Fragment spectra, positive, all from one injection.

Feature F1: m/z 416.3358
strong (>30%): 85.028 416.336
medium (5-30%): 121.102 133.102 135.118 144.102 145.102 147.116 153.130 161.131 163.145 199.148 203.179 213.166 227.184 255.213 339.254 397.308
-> acylcarnitine; CAR 16:0;O; C23H45NO5; [M+H]+. Only the carbons, unsaturation and extra oxygens of the chain are known. RT 2.7 min.
Peak assignments: 416.336: precursor; 339.254: C20H35O4+ (loss of C3H11NO); 213.166: C16H21+; 203.179: C15H23+; 199.148: C15H19+; 147.116: C11H15+; 145.102: C11H13+; 144.102: C7H14NO2+; 135.118: C10H15+; 133.102: C10H13+; 121.102: C9H13+; 85.028: C4H5O2+

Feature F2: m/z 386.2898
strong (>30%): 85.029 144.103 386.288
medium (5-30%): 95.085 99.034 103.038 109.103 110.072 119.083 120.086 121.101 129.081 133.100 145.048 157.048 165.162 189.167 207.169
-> Level 3: CAR 14:1;O | C21H39NO5 | [M+H]+. The places of the oxygens and of any double bond are not determined. RT 2.7 min.
Peak assignments: 386.288: precursor; 145.048: C6H9O4+; 144.103: C7H14NO2+; 133.100: C10H13+; 121.101: C9H13+; 109.103: C8H13+; 103.038: C4H7O3+; 95.085: C7H11+; 85.029: C4H5O2+

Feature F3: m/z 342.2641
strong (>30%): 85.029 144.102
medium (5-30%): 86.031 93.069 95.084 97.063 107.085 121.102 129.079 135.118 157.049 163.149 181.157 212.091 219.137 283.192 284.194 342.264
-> Level 3: CAR 12:1 | C19H35NO4 | [M+H]+. RT 2.7 min.
Peak assignments: 342.264: precursor; 283.192: C16H27O4+ (loss of C3H9N); 181.157: C12H21O+ (loss of C7H15NO3); 163.149: C12H19+ (loss of C7H17NO4); 157.049: C7H9O4+ (loss of C12H27N); 144.102: C7H14NO2+ (loss of C12H22O2); 135.118: C10H15+; 121.102: C9H13+; 107.085: C8H11+; 97.063: C6H9O+; 95.084: C7H11+; 93.069: C7H9+; 85.029: C4H5O2+

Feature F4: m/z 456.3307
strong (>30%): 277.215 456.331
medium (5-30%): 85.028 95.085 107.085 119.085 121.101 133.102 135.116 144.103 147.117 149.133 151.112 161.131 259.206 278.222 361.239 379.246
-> acylcarnitine; CAR 18:2;O2; C25H45NO6; [M+H]+. RT 2.7 min.
Peak assignments: 456.331: precursor; 379.246: C22H35O5+ (loss of C3H11NO); 361.239: C22H33O4+ (loss of C3H13NO2); 277.215: C18H29O2+ (loss of C7H17NO4); 161.131: C12H17+; 151.112: C10H15O+; 149.133: C11H17+; 147.117: C11H15+; 144.103: C7H14NO2+; 135.116: C10H15+; 133.102: C10H13+; 121.101: C9H13+; 119.085: C9H11+; 107.085: C8H11+; 95.085: C7H11+; 85.028: C4H5O2+

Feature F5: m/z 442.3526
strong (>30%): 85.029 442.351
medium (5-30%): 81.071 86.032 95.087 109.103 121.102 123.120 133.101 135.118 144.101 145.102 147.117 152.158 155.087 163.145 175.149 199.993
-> CAR 18:1;O, C25H47NO5, [M+H]+; acylcarnitine by its class-specific fragments. RT 2.8 min.
Peak assignments: 442.351: precursor; 175.149: C13H19+; 155.087: C12H11+; 147.117: C11H15+; 144.101: C7H14NO2+; 135.118: C10H15+; 133.101: C10H13+; 121.102: C9H13+; 109.103: C8H13+; 95.087: C7H11+; 85.029: C4H5O2+; 81.071: C6H9+

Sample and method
Source: Mus musculus
MS platform: impact
Study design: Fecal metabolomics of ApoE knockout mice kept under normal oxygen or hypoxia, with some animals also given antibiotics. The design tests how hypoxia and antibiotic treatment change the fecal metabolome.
Material: feces
Genotype: ApoE knockout
Dataset: ApoE-Knockout Mice Hypoxia Antibiotics
MassIVE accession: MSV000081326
